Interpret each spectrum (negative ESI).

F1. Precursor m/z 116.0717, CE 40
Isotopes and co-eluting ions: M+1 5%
73.0034 2
73.0296 2 C3H5O2- loss of C2H5N
74.0249 2 C2H4NO2- loss of C3H6
116.0717 100 C5H10NO2- (precursor)
Ion formula C5H10NO2-; adduct and structure open. (p = 0.97). It comes off at 3.2 min.

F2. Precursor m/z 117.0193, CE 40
59.0137 24 C2H3O2- loss of C2H2O2
71.0502 10
72.0091 9
73.0296 100 C3H5O2- loss of CO2
74.0249 13
75.0089 17 C2H3O3- loss of C2H2O
99.0089 10 C4H3O3- loss of H2O
117.0193 33 C4H5O4- (precursor)
Ion formula C4H5O4-; adduct and structure open. (p = 1.00). It comes off at 2.6 min.

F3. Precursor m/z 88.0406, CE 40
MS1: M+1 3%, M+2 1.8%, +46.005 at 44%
59.0137 4 C2H3O2- loss of CH3N
62.9443 2
71.0140 9 C3H3O2- loss of NH3
79.0553 2
88.0406 100 C3H6NO2- (precursor)
C3H6NO2-; most likely C3H7NO2 as [M-H]-. No structure assigned. Likely class: Carboxylic acids and derivatives. (p = 0.96). It comes off at 3.0 min.
Candidates for C3H7NO2 [M-H]-, with the chance of each: Alanine, CC(N)C(=O)O (0.26); beta-Alanine, NCCC(=O)O (0.22); 1-aminoprop-2-ene-1,2-diol, C=C(O)C(N)O (0.04); none of these (0.48)

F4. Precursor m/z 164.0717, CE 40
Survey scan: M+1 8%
72.0091 39 C2H2NO2- loss of C7H8
91.0554 5 C7H7- loss of C2H3NO2
103.0551 34 C8H7- loss of CH3NO2
147.0452 100 C9H7O2- loss of NH3
164.0718 38 C9H10NO2- (precursor)
[M-H]- of C9H11NO2: Phenylalanine, NC(Cc1ccccc1)C(=O)O, or an isomer much like it. Likely class: Carboxylic acids and derivatives. (p = 0.94). It comes off at 2.7 min.
Candidates for C9H11NO2 [M-H]-, with the chance of each: Phenylalanine, NC(Cc1ccccc1)C(=O)O (0.48); none of these (0.52)

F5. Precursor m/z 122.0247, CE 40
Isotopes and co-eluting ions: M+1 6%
78.0351 100 C5H4N- loss of CO2
97.0970 4
104.0507 4
122.0248 38 C6H4NO2- (precursor)
C6H4NO2-; most likely C6H5NO2 as [M-H]-. No structure assigned. (p = 0.98). It comes off at 2.6 min.
Candidates for C6H5NO2 [M-H]-, with the chance of each: nicotinic acid, O=C(O)c1cccnc1 (0.41); Isonicotinic acid, O=C(O)c1ccncc1 (0.07); none of these (0.52)

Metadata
Sample origin: Mus musculus
MS platform: Thermo Q Exactive Orbitrap
Preparation in this study: T cells washed with saline, extracted in 80% methanol with three freeze-thaw cycles, overnight at -20 C; supernatant analysed by HILIC (XBridge Amide) LC-MS/MS on Q Exactive Orbitrap, polarity switching.
Extract: 80% methanol
Material: T cells
Run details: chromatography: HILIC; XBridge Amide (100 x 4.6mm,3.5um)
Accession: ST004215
